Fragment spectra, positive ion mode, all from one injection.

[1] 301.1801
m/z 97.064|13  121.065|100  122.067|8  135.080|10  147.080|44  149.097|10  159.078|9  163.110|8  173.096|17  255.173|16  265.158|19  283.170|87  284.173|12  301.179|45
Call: Ion C19H25O3+, likely [M+H]+ of C19H24O3; structure open. Likely class: Steroids and steroid derivatives. Retention time: 165 s.
Annotated peaks: 301.179 = C19H25O3+ precursor; 283.170 = C19H23O2+ loss of H2O; 265.158 = C19H21O+ loss of 2 H2O; 255.173 = C18H23O+ loss of CH2O2; 173.096 = C12H13O+; 149.097 = C10H13O+; 147.080 = C10H11O+; 135.080 = C9H11O+; 121.065 = C8H9O+; 97.064 = C6H9O+
Structure candidates for C19H24O3 [M+H]+, most likely first: CC12C=CC(=O)C=C1CCC1C2C(O)CC2(C)C(=O)CCC12 (0.15); CC12C=CC(=O)CC1=CC(O)C1C2CCC2(C)C(=O)CCC12 (0.04); CC12C=CC(=O)C=C1CCC1C2CC(O)C2(C)C(=O)CCC12 (0.03); 14-Hydroxyandrosta-1,4-diene-3,17-dione, CC12C=CC(=O)C=C1CCC1C2CCC2(C)C(=O)CCC12O (0.03); something else (0.75)

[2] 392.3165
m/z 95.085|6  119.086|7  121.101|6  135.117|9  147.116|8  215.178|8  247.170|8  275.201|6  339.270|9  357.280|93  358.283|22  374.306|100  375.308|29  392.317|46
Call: Composition C24H42NO3+; not identified further. Likely class: Steroids and steroid derivatives. Retention time: 199 s.
Annotated peaks: 392.317 = C24H42NO3+ precursor; 374.306 = C24H40NO2+ loss of H2O; 357.280 = C24H37O2+ loss of H2O + NH3; 215.178 = C16H23+; 147.116 = C11H15+; 135.117 = C10H15+; 121.101 = C9H13+; 119.086 = C9H11+; 95.085 = C7H11+

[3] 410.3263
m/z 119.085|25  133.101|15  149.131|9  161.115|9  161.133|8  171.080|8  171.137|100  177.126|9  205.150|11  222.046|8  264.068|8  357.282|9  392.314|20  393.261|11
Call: Composition C24H44NO4+; not identified further. Retention time: 200 s.
Annotated peaks: 392.314 = C24H42NO3+ loss of H2O; 171.137 = C10H19O2+; 171.080 = C12H11O+; 133.101 = C10H13+; 119.085 = C9H11+
Structure candidates for C24H40O4 [M+NH4]+, most likely first: Deoxycholic acid, CC(CCC(=O)O)C1CCC2C3CCC4CC(O)CCC4(C)C3CC(O)C12C (0.10); Hyodeoxycholic acid, CC(CCC(=O)O)C1CCC2C3CC(O)C4CC(O)CCC4(C)C3CCC12C (0.08); something else (0.82)

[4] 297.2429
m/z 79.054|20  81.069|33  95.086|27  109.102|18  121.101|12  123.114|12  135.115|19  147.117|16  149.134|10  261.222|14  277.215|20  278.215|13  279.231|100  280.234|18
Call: Composition C18H33O3+; not identified further. Retention time: 204 s.
Annotated peaks: 279.231 = C18H31O2+ loss of H2O; 147.117 = C11H15+; 121.101 = C9H13+; 109.102 = C8H13+; 95.086 = C7H11+; 81.069 = C6H9+; 79.054 = C6H7+

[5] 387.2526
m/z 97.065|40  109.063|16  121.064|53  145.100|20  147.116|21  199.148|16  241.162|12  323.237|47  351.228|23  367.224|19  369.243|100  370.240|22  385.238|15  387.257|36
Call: Composition C24H35O4+; not identified further. Retention time: 204 s.
Annotated peaks: 387.257 = C24H35O4+ precursor; 369.243 = C24H33O3+ loss of H2O; 323.237 = C23H31O+ loss of CH2O2 + H2O; 199.148 = C15H19+; 147.116 = C11H15+; 121.064 = C8H9O+; 97.065 = C6H9O+
Structure candidates for C24H34O4 [M+H]+, most likely first: 3,12-Dioxochol-4-en-24-oic Acid, CC(CCC(=O)O)C1CCC2C3CCC4=CC(=O)CCC4(C)C3CC(=O)C12C (0.21); 3,12-Dioxo-5beta-chol-7-en-24-oic Acid, CC(CCC(=O)O)C1CCC2C3=CCC4CC(=O)CCC4(C)C3CC(=O)C21C (0.07); 7,12-Dioxochol-5-en-24-oic Acid, CC(CCC(=O)O)C1CCC2C3C(=O)C=C4CCCCC4(C)C3CC(=O)C12C (0.06); something else (0.66)

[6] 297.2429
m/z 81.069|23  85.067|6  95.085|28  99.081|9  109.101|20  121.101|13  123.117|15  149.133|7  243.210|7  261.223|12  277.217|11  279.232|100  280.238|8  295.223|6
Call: Composition C18H33O3+; not identified further. Retention time: 205 s.
Annotated peaks: 279.232 = C18H31O2+ loss of H2O; 243.210 = C18H27+ loss of 3 H2O; 123.117 = C9H15+; 121.101 = C9H13+; 109.101 = C8H13+; 99.081 = C6H11O+; 95.085 = C7H11+

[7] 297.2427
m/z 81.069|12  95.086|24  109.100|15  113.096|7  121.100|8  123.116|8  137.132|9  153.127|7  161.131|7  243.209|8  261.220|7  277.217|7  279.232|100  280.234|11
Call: Composition C18H33O3+; not identified further. Retention time: 206 s.
Annotated peaks: 279.232 = C18H31O2+ loss of H2O; 153.127 = C10H17O+; 137.132 = C10H17+; 123.116 = C9H15+; 113.096 = C7H13O+; 109.100 = C8H13+; 95.086 = C7H11+; 81.069 = C6H9+

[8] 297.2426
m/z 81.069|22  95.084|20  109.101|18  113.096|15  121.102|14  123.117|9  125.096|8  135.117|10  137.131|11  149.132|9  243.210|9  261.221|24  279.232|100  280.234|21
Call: Ion C18H33O3+, likely [M+H]+ of C18H32O3; structure open. Retention time: 206 s.
Annotated peaks: 279.232 = C18H31O2+ loss of H2O; 261.221 = C18H29O+ loss of 2 H2O; 243.210 = C18H27+ loss of 3 H2O; 149.132 = C11H17+; 135.117 = C10H15+; 125.096 = C8H13O+; 123.117 = C9H15+; 113.096 = C7H13O+; 109.101 = C8H13+; 81.069 = C6H9+

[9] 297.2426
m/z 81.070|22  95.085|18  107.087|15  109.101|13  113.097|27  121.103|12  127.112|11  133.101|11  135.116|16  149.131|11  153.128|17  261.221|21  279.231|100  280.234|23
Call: Composition C18H33O3+; not identified further. Retention time: 207 s.
Annotated peaks: 279.231 = C18H31O2+ loss of H2O; 261.221 = C18H29O+ loss of 2 H2O; 153.128 = C10H17O+; 135.116 = C10H15+; 133.101 = C10H13+; 127.112 = C8H15O+; 109.101 = C8H13+; 95.085 = C7H11+; 81.070 = C6H9+

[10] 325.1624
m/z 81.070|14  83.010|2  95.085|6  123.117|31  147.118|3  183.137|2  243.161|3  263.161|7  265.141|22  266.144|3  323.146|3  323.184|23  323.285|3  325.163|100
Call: Ion C15H26NaO6+, likely [M+Na]+ of C15H26O6; structure open. Retention time: 207 s.
Annotated peaks: 325.163 = C15H26NaO6+ precursor; 265.141 = C13H22NaO4+ loss of C2H4O2; 263.161 = C14H24NaO3+ loss of CH2O3; 183.137 = C11H19O2+; 123.117 = C9H15+; 95.085 = C7H11+; 83.010 = C2H4NaO2+; 81.070 = C6H9+
Structure candidates for C15H26O6 [M+Na]+, most likely first: 2,2-bis(acetyloxymethyl)heptyl acetate, CCCCCC(COC(C)=O)(COC(C)=O)COC(C)=O (0.08); (3,6-diacetyloxy-2,4-dimethylheptyl) acetate, CC(=O)OCC(C)C(OC(C)=O)C(C)CC(C)OC(C)=O (0.08); something else (0.84)

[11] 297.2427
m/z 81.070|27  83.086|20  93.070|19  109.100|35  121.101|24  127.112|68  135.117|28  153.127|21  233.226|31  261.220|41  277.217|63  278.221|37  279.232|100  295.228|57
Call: Composition C18H33O3+; not identified further. Retention time: 212 s.
Annotated peaks: 279.232 = C18H31O2+ loss of H2O; 233.226 = C17H29+ loss of CH2O2 + H2O; 153.127 = C10H17O+; 135.117 = C10H15+; 127.112 = C8H15O+; 121.101 = C9H13+; 109.100 = C8H13+; 93.070 = C7H9+; 83.086 = C6H11+; 81.070 = C6H9+

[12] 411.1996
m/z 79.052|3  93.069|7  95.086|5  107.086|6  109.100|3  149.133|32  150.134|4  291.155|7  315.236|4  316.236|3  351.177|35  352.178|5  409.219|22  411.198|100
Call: Ion C19H32NaO8+, likely [M+Na]+ of C19H32O8; structure open. Likely class: Carboxylic acids and derivatives. Retention time: 213 s.
Annotated peaks: 411.198 = C19H32NaO8+ precursor; 351.177 = C17H28NaO6+ loss of C2H4O2; 291.155 = C15H24NaO4+; 149.133 = C11H17+; 107.086 = C8H11+; 95.086 = C7H11+

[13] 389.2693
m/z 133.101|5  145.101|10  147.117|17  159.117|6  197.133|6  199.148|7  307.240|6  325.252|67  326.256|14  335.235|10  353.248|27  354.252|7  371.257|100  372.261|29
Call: Composition C24H37O4+; not identified further. Likely class: Steroids and steroid derivatives. Retention time: 219 s.
Annotated peaks: 371.257 = C24H35O3+ loss of H2O; 353.248 = C24H33O2+ loss of 2 H2O; 325.252 = C23H33O+ loss of CH2O2 + H2O; 199.148 = C15H19+; 197.133 = C15H17+; 159.117 = C12H15+; 147.117 = C11H15+; 145.101 = C11H13+; 133.101 = C10H13+

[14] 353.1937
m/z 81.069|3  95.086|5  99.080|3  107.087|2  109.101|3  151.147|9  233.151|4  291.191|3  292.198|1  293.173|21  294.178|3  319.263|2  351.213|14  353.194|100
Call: Ion C17H30NaO6+, likely [M+Na]+ of C17H30O6; structure open. Retention time: 234 s.
Annotated peaks: 353.194 = C17H30NaO6+ precursor; 293.173 = C15H26NaO4+ loss of C2H4O2; 233.151 = C13H22NaO2+; 151.147 = C11H19+; 109.101 = C8H13+; 99.080 = C6H11O+; 95.086 = C7H11+; 81.069 = C6H9+
Structure candidates for C17H30O6 [M+Na]+, most likely first: (3,7-diacetyloxy-2,8-dimethylnonan-5-yl) acetate, CC(=O)OC(CC(OC(C)=O)C(C)C)CC(OC(C)=O)C(C)C (0.11); 2,2-bis(acetyloxymethyl)nonyl acetate, CCCCCCCC(COC(C)=O)(COC(C)=O)COC(C)=O (0.11); something else (0.78)

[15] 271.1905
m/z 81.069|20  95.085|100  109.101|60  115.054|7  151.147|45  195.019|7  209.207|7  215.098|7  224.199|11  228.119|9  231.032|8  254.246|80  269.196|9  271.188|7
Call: Ion C15H27O4+, likely [M+H]+ of C15H26O4; structure open. Retention time: 235 s.
Annotated peaks: 271.188 = C15H27O4+ precursor; 151.147 = C11H19+; 115.054 = C9H7+; 109.101 = C8H13+; 95.085 = C7H11+; 81.069 = C6H9+

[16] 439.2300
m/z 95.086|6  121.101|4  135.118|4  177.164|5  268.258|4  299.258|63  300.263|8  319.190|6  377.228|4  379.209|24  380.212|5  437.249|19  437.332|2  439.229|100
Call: Ion C21H36NaO8+, likely [M+Na]+ of C21H36O8; structure open. Retention time: 236 s.
Annotated peaks: 439.229 = C21H36NaO8+ precursor; 379.209 = C19H32NaO6+ loss of C2H4O2; 377.228 = C20H34NaO5+ loss of CH2O3; 319.190 = C19H27O4+; 299.258 = C18H35O3+; 177.164 = C13H21+; 121.101 = C9H13+; 95.086 = C7H11+

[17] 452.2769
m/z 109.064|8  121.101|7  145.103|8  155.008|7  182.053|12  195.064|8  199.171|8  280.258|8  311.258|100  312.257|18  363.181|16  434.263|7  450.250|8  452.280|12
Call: lysophosphatidylethanolamine; LPE 16:1; C21H42NO7P; [M+H]+. The chain is known only by its carbons and double bonds. Retention time: 236 s.
Annotated peaks: 452.280 = C21H43NO7P+ precursor; 311.258 = C19H35O3+; 195.064 = C10H11O4+; 121.101 = C9H13+; 109.064 = C7H9O+

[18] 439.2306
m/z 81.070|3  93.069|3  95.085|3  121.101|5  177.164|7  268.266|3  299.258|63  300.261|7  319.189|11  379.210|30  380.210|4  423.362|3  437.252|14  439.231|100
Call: Ion C21H36NaO8+, likely [M+Na]+ of C21H36O8; structure open. Retention time: 236 s.
Annotated peaks: 439.231 = C21H36NaO8+ precursor; 379.210 = C19H32NaO6+ loss of C2H4O2; 319.189 = C17H28NaO4+; 299.258 = C18H35O3+; 177.164 = C13H21+; 121.101 = C9H13+; 95.085 = C7H11+; 93.069 = C7H9+; 81.070 = C6H9+

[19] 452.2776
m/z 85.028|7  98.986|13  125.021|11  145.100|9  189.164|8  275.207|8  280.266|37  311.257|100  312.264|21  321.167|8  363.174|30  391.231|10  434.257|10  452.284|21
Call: lysophosphatidylethanolamine; LPE 16:1; C21H42NO7P; [M+H]+. The chain is known only by its carbons and double bonds. Retention time: 237 s.
Annotated peaks: 311.257 = C19H35O3+; 189.164 = C14H21+; 85.028 = C4H5O2+

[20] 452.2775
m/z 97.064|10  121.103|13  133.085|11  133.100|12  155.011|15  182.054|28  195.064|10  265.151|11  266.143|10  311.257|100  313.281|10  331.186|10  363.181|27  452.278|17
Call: Fragments are those of a lysophosphatidylethanolamine. Mass fits LPE 16:1, C21H42NO7P, as [M+H]+. Retention time: 238 s.
Annotated peaks: 452.278 = C21H43NO7P+ precursor; 311.257 = C19H35O3+; 195.064 = C10H11O4+; 155.011 = C3H8O5P+; 133.085 = C6H13O3+

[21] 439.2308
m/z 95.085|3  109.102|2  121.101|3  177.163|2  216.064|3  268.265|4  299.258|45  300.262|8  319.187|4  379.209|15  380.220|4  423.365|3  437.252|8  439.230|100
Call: Ion C21H36NaO8+, likely [M+Na]+ of C21H36O8; structure open. Retention time: 238 s.
Annotated peaks: 439.230 = C21H36NaO8+ precursor; 379.209 = C19H32NaO6+ loss of C2H4O2; 319.187 = C17H28NaO4+; 299.258 = C18H35O3+; 177.163 = C13H21+; 121.101 = C9H13+; 109.102 = C8H13+; 95.085 = C7H11+

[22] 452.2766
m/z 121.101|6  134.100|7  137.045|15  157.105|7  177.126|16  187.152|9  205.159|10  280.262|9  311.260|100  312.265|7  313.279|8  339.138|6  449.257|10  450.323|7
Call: Lipid: LPE 16:1 (C21H42NO7P, [M+H]+). Retention time: 241 s.
Annotated peaks: 205.159 = C14H21O+; 177.126 = C12H17O+; 121.101 = C9H13+

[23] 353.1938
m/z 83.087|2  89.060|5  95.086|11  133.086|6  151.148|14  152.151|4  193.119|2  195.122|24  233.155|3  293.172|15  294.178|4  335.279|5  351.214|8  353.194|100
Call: Ion C17H30NaO6+, likely [M+Na]+ of C17H30O6; structure open. Retention time: 247 s.
Annotated peaks: 353.194 = C17H30NaO6+ precursor; 293.172 = C15H26NaO4+ loss of C2H4O2; 195.122 = C8H19O5+; 151.148 = C11H19+; 133.086 = C6H13O3+; 95.086 = C7H11+; 89.060 = C4H9O2+
Structure candidates for C17H30O6 [M+Na]+, most likely first: CCCCCCCCC(OC(C)=O)C(COC(C)=O)OC(C)=O (in silico) (0.05); 2,2-bis(acetyloxymethyl)nonyl acetate, CCCCCCCC(COC(C)=O)(COC(C)=O)COC(C)=O (0.05); something else (0.90)

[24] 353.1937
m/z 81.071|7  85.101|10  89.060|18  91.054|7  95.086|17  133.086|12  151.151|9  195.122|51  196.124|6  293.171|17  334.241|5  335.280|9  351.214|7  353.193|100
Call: Ion C17H30NaO6+, likely [M+Na]+ of C17H30O6; structure open. Retention time: 248 s.
Annotated peaks: 353.193 = C17H30NaO6+ precursor; 195.122 = C8H19O5+; 133.086 = C6H13O3+; 95.086 = C7H11+; 91.054 = C7H7+; 89.060 = C4H9O2+; 85.101 = C6H13+; 81.071 = C6H9+
Structure candidates for C17H30O6 [M+Na]+, most likely first: CCCCCCCCC(OC(C)=O)C(COC(C)=O)OC(C)=O (in silico) (0.05); 2,2-bis(acetyloxymethyl)nonyl acetate, CCCCCCCC(COC(C)=O)(COC(C)=O)COC(C)=O (0.05); something else (0.90)

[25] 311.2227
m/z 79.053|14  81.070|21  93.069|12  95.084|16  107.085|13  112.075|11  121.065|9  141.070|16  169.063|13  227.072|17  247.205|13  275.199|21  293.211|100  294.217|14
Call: Composition C18H31O4+; not identified further. Retention time: 248 s.
Annotated peaks: 293.211 = C18H29O3+ loss of H2O; 247.205 = C17H27O+ loss of CH2O2 + H2O; 141.070 = C11H9+; 121.065 = C8H9O+; 107.085 = C8H11+; 93.069 = C7H9+; 81.070 = C6H9+

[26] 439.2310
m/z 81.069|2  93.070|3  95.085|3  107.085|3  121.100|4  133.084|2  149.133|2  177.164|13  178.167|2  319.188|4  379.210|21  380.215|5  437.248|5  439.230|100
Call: Ion C21H36NaO8+, likely [M+Na]+ of C21H36O8; structure open. Likely class: Carboxylic acids and derivatives. Retention time: 250 s.
Annotated peaks: 439.230 = C21H36NaO8+ precursor; 379.210 = C21H31O6+ loss of H5NaO2; 319.188 = C17H28NaO4+; 177.164 = C13H21+; 149.133 = C11H17+; 121.100 = C9H13+; 107.085 = C8H11+; 95.085 = C7H11+; 93.070 = C7H9+; 81.069 = C6H9+

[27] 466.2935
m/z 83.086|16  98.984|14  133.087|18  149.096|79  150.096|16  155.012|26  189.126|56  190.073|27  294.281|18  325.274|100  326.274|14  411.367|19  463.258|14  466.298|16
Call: LPE 17:1, C22H44NO7P, [M+H]+; lysophosphatidylethanolamine by its class-specific fragments. Retention time: 254 s.
Annotated peaks: 325.274 = C20H37O3+; 189.126 = C13H17O+; 149.096 = C10H13O+; 98.984 = H4O4P+; 83.086 = C6H11+

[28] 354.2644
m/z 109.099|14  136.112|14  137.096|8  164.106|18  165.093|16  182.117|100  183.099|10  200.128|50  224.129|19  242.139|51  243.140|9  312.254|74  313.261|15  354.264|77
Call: Composition C20H36NO4+; not identified further. Retention time: 259 s.
Annotated peaks: 354.264 = C20H36NO4+ precursor; 312.254 = C18H34NO3+ loss of C2H2O; 242.139 = C12H20NO4+; 200.128 = C10H18NO3+; 182.117 = C10H16NO2+; 164.106 = C10H14NO+; 137.096 = C9H13O+; 136.112 = C9H14N+

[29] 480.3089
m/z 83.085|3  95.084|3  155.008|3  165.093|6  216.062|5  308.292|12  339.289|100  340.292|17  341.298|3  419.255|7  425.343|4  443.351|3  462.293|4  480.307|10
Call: Level 3: LPE 18:1 | C23H46NO7P | [M+H]+. Retention time: 264 s.
Annotated peaks: 480.307 = C23H47NO7P+ precursor; 419.255 = C21H40O6P+ loss of C2H7NO; 339.289 = C21H39O3+

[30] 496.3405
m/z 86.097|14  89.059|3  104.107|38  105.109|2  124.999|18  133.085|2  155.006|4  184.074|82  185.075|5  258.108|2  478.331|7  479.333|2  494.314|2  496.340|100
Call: lysophosphatidylcholine; LPC 16:0; C24H50NO7P; [M+H]+. Retention time: 267 s.
Annotated peaks: 496.340 = C24H51NO7P+ precursor; 184.074 = C5H15NO4P+; 124.999 = C2H6O4P+; 104.107 = C5H14NO+; 86.097 = C5H12N+

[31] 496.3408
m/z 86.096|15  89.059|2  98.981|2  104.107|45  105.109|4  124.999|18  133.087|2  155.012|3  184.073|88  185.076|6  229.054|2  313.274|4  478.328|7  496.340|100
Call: LPC 16:0, C24H50NO7P, [M+H]+; lysophosphatidylcholine by its class-specific fragments. The spectrum gives chain length, not branching or attachment site. Retention time: 269 s.
Annotated peaks: 496.340 = C24H51NO7P+ precursor; 478.328 = C24H49NO6P+ loss of H2O; 313.274 = C19H37O3+; 184.073 = C5H15NO4P+; 124.999 = C2H6O4P+; 104.107 = C5H14NO+; 86.096 = C5H12N+

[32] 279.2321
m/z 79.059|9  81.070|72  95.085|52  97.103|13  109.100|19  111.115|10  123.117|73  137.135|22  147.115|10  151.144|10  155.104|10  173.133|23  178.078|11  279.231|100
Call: Composition C18H31O2+; not identified further. Retention time: 270 s.
Annotated peaks: 279.231 = C18H31O2+ precursor; 123.117 = C9H15+; 95.085 = C7H11+; 81.070 = C6H9+

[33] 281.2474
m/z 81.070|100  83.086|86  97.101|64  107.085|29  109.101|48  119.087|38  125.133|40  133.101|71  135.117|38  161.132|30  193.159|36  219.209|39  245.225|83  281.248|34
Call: Composition C18H33O2+; not identified further. Retention time: 275 s.
Annotated peaks: 281.248 = C18H33O2+ precursor; 193.159 = C13H21O+ loss of C5H12O; 135.117 = C10H15+; 133.101 = C10H13+; 125.133 = C9H17+; 109.101 = C8H13+; 107.085 = C8H11+; 97.101 = C7H13+; 83.086 = C6H11+; 81.070 = C6H9+

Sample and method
Source: Homo sapiens
Mass spectrometer: maXis
Preparation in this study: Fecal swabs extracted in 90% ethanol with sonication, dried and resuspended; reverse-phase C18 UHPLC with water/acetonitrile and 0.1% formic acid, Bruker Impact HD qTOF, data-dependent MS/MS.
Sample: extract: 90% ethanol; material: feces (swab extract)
Dataset: AMG 500 09202016
